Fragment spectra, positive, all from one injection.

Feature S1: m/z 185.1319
LARGE (>20%)	185.1324 [C14H17+ (precursor)], 157.1011 [C12H13+ (loss of C2H4)]
SMALL (<20%)	143.0854 [C11H11+ (loss of C3H6)], 170.1088 [C13H14+•], 142.0777 [C11H10+•], 156.0934 [C12H12+•], 129.0700 [C10H9+ (loss of C4H8)], 169.1009 [C13H13+ (loss of CH4)], 105.0702 [C8H9+ (loss of C6H8)], 155.0852 [C12H11+ (loss of C2H6)], 141.0698 [C11H9+ (loss of C3H8)], 158.1048, 128.0624, 84.9603, 171.1149, 91.0544, 119.0852, 79.0550, 183.1154
What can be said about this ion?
Composition C14H17+; not identified further. tR 298 s.
Candidates, with the chance of each: Chamazulene, CCc1ccc(C)c2ccc(C)c-2c1 as [M+H]+, p=0.30; CC1=CC2=C(C)C3(CC3)C(C)C(O)C2=C1 as [M+H-H2O]+, p=0.04; something else, p=0.66

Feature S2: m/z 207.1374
LARGE (>20%)	147.1167 [C11H15+ (loss of C2H4O2)], 119.0856 [C9H11+ (loss of C4H8O2)]
SMALL (<20%)	207.1377 [C13H19O2+ (precursor)], 189.1272 [C13H17O+ (loss of H2O)], 105.0702 [C8H9+], 161.1324 [C12H17+ (loss of CH2O2)], 93.0703 [C7H9+], 107.0858 [C8H11+], 145.1011 [C11H13+ (loss of C2H6O2)], 133.1011 [C10H13+ (loss of C3H6O2)], 171.1165 [C13H15+ (loss of 2 H2O)], 81.0704 [C6H9+], 91.0545 [C7H7+], 148.1199, 55.0550 [C4H7+], 99.0443 [C5H7O2+], 56.9655, 101.0601, 79.0547, 69.0705, 147.0804, 143.0856, 161.0958, 95.0859
What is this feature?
Composition C13H19O2+; not identified further. tR 307 s.

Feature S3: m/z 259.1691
LARGE (>20%)	159.1167 [C12H15+], 259.1689 [C17H23O2+ (precursor)], 224.1243, 101.0601 [C5H9O2+], 199.1481 [C15H19+ (loss of C2H4O2)]
SMALL (<20%)	55.0550 [C4H7+], 171.1167 [C13H15+ (loss of C4H8O2)], 131.0856 [C10H11+], 158.1089 [C12H14+•], 145.1010 [C11H13+], 241.1587 [C17H21O+ (loss of H2O)], 213.1636 [C16H21+ (loss of CH2O2)], 197.1325 [C15H17+ (loss of C2H6O2)], 223.1481 [C17H19+ (loss of 2 H2O)], 157.1012 [C12H13+], 83.0497 [C5H7O+], 133.1011 [C10H13+], 160.1198, 143.0856 [C11H11+], 185.1314, 215.1187, 105.0700 [C8H9+], 93.0702 [C7H9+], 236.1332, 117.0699, 183.0853, 199.1119, 81.0705, 107.0860, 95.0858, 144.0935, 119.0856, 206.1144, 59.0500, 196.0929, 181.1012
Which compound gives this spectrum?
Composition C17H23O2+; not identified further. tR 296 s.

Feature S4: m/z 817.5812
LARGE (>20%)	355.2628 [C24H35O2+], 373.2732 [C24H37O3+]
SMALL (<20%)	356.2661, 213.1637 [C16H21+], 337.2524 [C24H33O+], 374.2766, 245.1535 [C16H21O2+], 319.2414 [C24H31+], 159.1167 [C12H15+], 227.1787, 199.1479, 145.1010, 227.1430, 107.0859, 261.1849, 247.1689, 147.1169, 161.1321, 241.1943
Identity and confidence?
Composition C48H81O10+; not identified further. Likely class: Steroids and steroid derivatives. tR 297 s.
Candidates for C24H40O5 [2M+H]+, with the chance of each: Muricholic acid, CC(CCC(=O)O)C1CCC2C3C(O)C(O)C4CC(O)CCC4(C)C3CCC12C, p=0.30; something else, p=0.70

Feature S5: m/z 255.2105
LARGE (>20%)	255.2105 [C19H27+ (precursor)]
SMALL (<20%)	159.1166 [C12H15+ (loss of C7H12)], 173.1329 [C13H17+ (loss of C6H10)], 81.0705 [C6H9+], 147.1165 [C11H15+], 145.1010 [C11H13+], 161.1323 [C12H17+ (loss of C7H10)], 199.1475 [C15H19+ (loss of C4H8)], 105.0701 [C8H9+], 107.0858 [C8H11+], 133.1007 [C10H13+], 135.1168 [C10H15+], 213.1645 [C16H21+ (loss of C3H6)], 131.0858 [C10H11+], 187.1473, 109.1011 [C8H13+], 185.1323 [C14H17+ (loss of C5H10)], 95.0860 [C7H11+], 119.0855 [C9H11+], 93.0702 [C7H9+], 175.1480 [C13H19+ (loss of C6H8)], 67.0549 [C5H7+], 75.9272
What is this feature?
Composition C19H27+; not identified further. Likely class: Steroids and steroid derivatives. tR 304 s.

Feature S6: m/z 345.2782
LARGE (>20%)	255.2104 [C19H27+ (loss of C4H10O2)], 273.2208 [C19H29O+ (loss of C4H8O)], 345.2783 [C23H37O2+ (precursor)]
SMALL (<20%)	159.1165 [C12H15+], 173.1323 [C13H17+], 256.2137, 147.1166 [C11H15+], 309.2568 [C23H33+ (loss of 2 H2O)], 81.0704 [C6H9+], 161.1323 [C12H17+], 327.2677 [C23H35O+ (loss of H2O)], 145.1009 [C11H13+], 285.1949, 107.0857 [C8H11+], 199.1478 [C15H19+], 274.2238, 95.0859, 135.1164, 133.1015, 105.0702, 121.1012, 119.0856, 175.1480, 93.0702, 213.1640, 109.1013
What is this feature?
Composition C23H37O2+; not identified further. Likely class: Steroids and steroid derivatives. tR 306 s.

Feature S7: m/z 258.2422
LARGE (>20%)	258.2433 [C15H32NO2+ (precursor)], 228.2325 [C14H30NO+ (loss of CH2O)], 140.0683, 240.2318 [C15H30NO+ (loss of H2O)]
SMALL (<20%)	60.0451 [C2H6NO+], 212.2373 [C14H30N+ (loss of CH2O2)], 81.0705 [C6H9+], 95.0861 [C7H11+], 56.0502 [C3H6N+], 141.0714, 109.1014 [C8H13+], 97.1016 [C7H13+], 69.0706 [C5H9+], 83.0861 [C6H11+], 107.0859 [C8H11+], 55.0551 [C4H7+], 71.0860 [C5H11+], 86.0603 [C4H8NO+], 58.0658 [C3H8N+], 161.1330, 222.2220 [C15H28N+ (loss of 2 H2O)], 57.0706 [C4H9+], 179.1396
Best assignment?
Composition C15H32NO2+; not identified further. tR 311 s.

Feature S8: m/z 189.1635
LARGE (>20%)	189.1636 [C14H21+ (precursor)], 95.0859 [C7H11+ (loss of C7H10)], 107.0858 [C8H11+ (loss of C6H10)], 133.1011 [C10H13+ (loss of C4H8)]
SMALL (<20%)	81.0704 [C6H9+], 93.0703 [C7H9+ (loss of C7H12)], 147.1166 [C11H15+ (loss of C3H6)], 119.0856 [C9H11+ (loss of C5H10)], 105.0701 [C8H9+ (loss of C6H12)], 161.1323 [C12H17+ (loss of C2H4)], 109.1014 [C8H13+ (loss of C6H8)], 121.1012 [C9H13+ (loss of C5H8)], 91.0546 [C7H7+ (loss of C7H14)], 79.0547 [C6H7+], 67.0549 [C5H7+], 171.1168, 145.1009 [C11H13+ (loss of C3H8)], 69.0705 [C5H9+], 83.0859 [C6H11+], 55.0550 [C4H7+], 134.1048, 143.0856, 96.0893, 108.0893, 131.0853, 97.1016, 82.0737, 123.1165, 120.0889, 156.0937
Best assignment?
Composition C14H21+; not identified further. tR 307 s.

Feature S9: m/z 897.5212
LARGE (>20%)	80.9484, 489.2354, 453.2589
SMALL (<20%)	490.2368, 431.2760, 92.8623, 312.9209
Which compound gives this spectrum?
No annotation. tR 299 s.

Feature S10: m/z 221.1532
LARGE (>20%)	161.1323 [C12H17+ (loss of C2H4O2)], 221.1533 [C14H21O2+ (precursor)], 107.0858 [C8H11+], 203.1429 [C14H19O+ (loss of H2O)], 159.1166 [C12H15+ (loss of C2H6O2)], 185.1322 [C14H17+ (loss of 2 H2O)]
SMALL (<20%)	119.0855 [C9H11+], 81.0704 [C6H9+], 105.0701 [C8H9+], 93.0703 [C7H9+], 95.0859 [C7H11+], 175.1479 [C13H19+ (loss of CH2O2)], 133.1010 [C10H13+ (loss of C4H8O2)], 165.0910 [C10H13O2+ (loss of C4H8)], 121.1012 [C9H13+], 143.0854 [C11H11+ (loss of C3H10O2)], 85.0653 [C5H9O+], 79.0547 [C6H7+], 127.0753 [C7H11O2+ (loss of C7H10)], 147.0800 [C10H11O+ (loss of C4H10O)], 109.0651 [C7H9O+], 175.1117 [C12H15O+ (loss of C2H6O)], 162.1358, 161.0963 [C11H13O+ (loss of C3H8O)], 69.0705 [C5H9+], 145.1007, 55.0551, 101.0600, 91.0546, 147.1169, 157.1010, 97.0649, 204.1459, 121.0651, 135.0801, 139.0752
Best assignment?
Composition C14H21O2+; not identified further. May be an in-source fragment. tR 305 s.

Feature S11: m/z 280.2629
LARGE (>20%)	280.2632 [C18H34NO+ (precursor)]
SMALL (<20%)	81.0702 [C6H9+], 95.0861 [C7H11+], 67.0550 [C5H7+], 278.2467, 109.1016 [C8H13+], 260.2361, 250.2530 [C17H32N+ (loss of CH2O)], 79.0548 [C6H7+], 96.0890, 262.2526 [C18H32N+ (loss of H2O)], 123.1177 [C9H15+], 112.0755 [C6H10NO+], 242.9008, 128.9322, 259.1416, 260.2087
Annotation?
Composition C18H34NO+; not identified further. tR 311 s.

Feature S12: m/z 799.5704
LARGE (>20%)	355.2628 [C24H35O2+], 373.2734 [C24H37O3+]
SMALL (<20%)	356.2661, 213.1637 [C16H21+], 337.2523 [C24H33O+], 245.1532 [C16H21O2+], 159.1167 [C12H15+], 319.2416 [C24H31+], 199.1479, 145.1010, 374.2768, 227.1430, 227.1787, 241.1949, 107.0858, 209.1325, 147.1167, 247.1686, 105.0702, 261.1846, 133.1011, 119.0856, 215.1796, 95.0859, 121.1013, 81.0704, 259.1690
Which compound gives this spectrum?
Composition C48H79O9+; not identified further. This ion alone may not settle the call. tR 297 s.

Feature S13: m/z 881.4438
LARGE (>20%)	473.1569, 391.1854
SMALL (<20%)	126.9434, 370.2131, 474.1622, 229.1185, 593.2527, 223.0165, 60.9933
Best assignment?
No confident match or formula. tR 300 s.

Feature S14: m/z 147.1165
LARGE (>20%)	147.1167 [C11H15+ (precursor)], 105.0702 [C8H9+ (loss of C3H6)], 119.0856 [C9H11+ (loss of C2H4)], 91.0546 [C7H7+ (loss of C4H8)]
SMALL (<20%)	124.0150, 67.0549 [C5H7+ (loss of C6H8)], 79.0547 [C6H7+ (loss of C5H8)], 81.0704 [C6H9+ (loss of C5H6)], 93.0703 [C7H9+ (loss of C4H6)], 69.0705 [C5H9+ (loss of C6H6)], 130.0289, 123.9645, 145.1010, 106.0733, 119.0494, 55.0550 [C4H7+ (loss of C7H8)], 120.0889, 84.0449, 117.0699, 142.0256, 131.0847
Identity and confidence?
Composition C11H15+; not identified further. tR 307 s.

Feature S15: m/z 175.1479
LARGE (>20%)	175.1479 [C13H19+ (precursor)], 119.0856 [C9H11+ (loss of C4H8)], 133.1011 [C10H13+ (loss of C3H6)], 93.0703 [C7H9+ (loss of C6H10)], 81.0704 [C6H9+ (loss of C7H10)]
SMALL (<20%)	105.0701 [C8H9+ (loss of C5H10)], 147.1165 [C11H15+ (loss of C2H4)], 95.0858 [C7H11+ (loss of C6H8)], 107.0858 [C8H11+ (loss of C5H8)], 91.0546 [C7H7+ (loss of C6H12)], 79.0548 [C6H7+ (loss of C7H12)], 67.0549 [C5H7+], 83.0860 [C6H11+ (loss of C7H8)], 55.0549 [C4H7+], 109.1014 [C8H13+ (loss of C5H6)], 131.0852 [C10H11+ (loss of C3H8)], 69.0703 [C5H9+], 148.1202, 157.1008, 120.0886, 161.9848, 147.0804, 94.0734
What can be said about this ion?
Composition C13H19+; not identified further. tR 306 s.

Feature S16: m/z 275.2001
LARGE (>20%)	275.2002 [C18H27O2+ (precursor)], 135.1167 [C10H15+], 95.0859 [C7H11+], 133.1011 [C10H13+]
SMALL (<20%)	161.1323 [C12H17+], 147.1166 [C11H15+], 257.1897 [C18H25O+ (loss of H2O)], 107.0857 [C8H11+], 121.1013 [C9H13+], 119.0856 [C9H11+], 239.1792 [C18H23+ (loss of 2 H2O)], 179.1065 [C11H15O2+ (loss of C7H12)], 175.1479 [C13H19+], 81.0704 [C6H9+], 215.1792 [C16H23+ (loss of C2H4O2)], 93.0703 [C7H9+], 105.0701 [C8H9+], 109.1014 [C8H13+], 193.1222 [C12H17O2+ (loss of C6H10)], 101.0600 [C5H9O2+], 99.0443 [C5H7O2+], 145.1011 [C11H13+], 159.1163 [C12H15+], 181.1219 [C11H17O2+ (loss of C7H10)], 183.1166, 167.1066 [C10H15O2+], 55.0550 [C4H7+], 67.0549 [C5H7+], 153.0910 [C9H13O2+], 85.0653 [C5H9O+], 127.0753 [C7H11O2+], 149.0956 [C10H13O+], 79.0548 [C6H7+], 91.0545 [C7H7+], 161.0960 [C11H13O+], 88.0762
Which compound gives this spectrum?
Composition C18H27O2+; not identified further. tR 308 s.

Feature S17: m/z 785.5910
LARGE (>20%)	357.2785 [C24H37O2+], 81.0704 [C6H9+]
SMALL (<20%)	161.1325 [C12H17+], 135.1167 [C10H15+], 175.1476 [C13H19+], 358.2812, 221.1528, 149.1323 [C11H17+], 275.1999 [C18H27O2+], 107.0857 [C8H11+], 181.1226 [C11H17O2+], 247.1700 [C16H23O2+], 147.1169 [C11H15+], 189.1639 [C14H21+], 339.2676 [C24H35O+], 321.2582 [C24H33+], 95.0861 [C7H11+], 215.1797 [C16H23+], 121.1014 [C9H13+], 201.1635 [C15H21+], 93.0703 [C7H9+], 203.1787, 109.1011, 133.1008, 243.2108, 163.1480, 193.1222, 257.2253, 229.1945, 83.0860, 340.2740, 79.0547, 99.0447, 159.1170, 625.9893, 119.0858
Annotation?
Composition C48H81O8+; not identified further. Likely class: Steroids and steroid derivatives. tR 308 s.
Candidates for C24H40O4 [2M+H]+, with the chance of each: Hyodeoxycholic acid, CC(CCC(=O)O)C1CCC2C3CC(O)C4CC(O)CCC4(C)C3CCC12C, p=0.30; ChenoDeoxyCholic acid, CC(CCC(=O)O)C1CCC2C3C(O)CC4CC(O)CCC4(C)C3CCC12C, p=0.12; CC(CCC(=O)O)C1CCC2C3CCC4CC(O)CCC4(C)C3C(O)CC12C, p=0.04; something else, p=0.54

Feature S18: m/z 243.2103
LARGE (>20%)	243.2105 [C18H27+ (precursor)]
SMALL (<20%)	147.1167 [C11H15+ (loss of C7H12)], 187.1481 [C14H19+ (loss of C4H8)], 95.0859 [C7H11+], 135.1168 [C10H15+], 149.1323 [C11H17+ (loss of C7H10)], 81.0704 [C6H9+], 161.1324 [C12H17+ (loss of C6H10)], 107.0858 [C8H11+], 133.1013 [C10H13+], 109.1013 [C8H13+], 121.1012 [C9H13+], 201.1635 [C15H21+ (loss of C3H6)], 105.0702 [C8H9+], 173.1324 [C13H17+ (loss of C5H10)], 93.0703 [C7H9+], 119.0855 [C9H11+], 159.1167 [C12H15+ (loss of C6H12)], 145.1009 [C11H13+ (loss of C7H14)], 215.1786 [C16H23+ (loss of C2H4)], 131.0855 [C10H11+], 163.1480 [C12H19+ (loss of C6H8)], 91.0546 [C7H7+], 67.0549 [C5H7+], 225.1630, 79.0546 [C6H7+], 175.1482 [C13H19+ (loss of C5H8)], 169.1015, 148.1198, 69.0705 [C5H9+], 55.0548 [C4H7+], 83.0860 [C6H11+], 183.1167, 199.1485 [C15H19+ (loss of C3H8)], 188.1518, 97.1018 [C7H13+]
What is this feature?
Composition C18H27+; not identified further. tR 308 s.

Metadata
Organism or sample type: Rattus norvegicus
Mass spectrometer: Q Exactive
Strain: Sprague Dawley
Material: feces
Extract: methanol-water methanol-water (1:1)
Time: time point 3
Sleep: sleep deprivation
Latitude and longitude as deposited: 42.06 N, 87.67 W
Method: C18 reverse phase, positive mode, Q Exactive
Treatment: prebiotic diet (GOS and polydextrose)
Study: ONR Primary - Stool and Plasma
Accession: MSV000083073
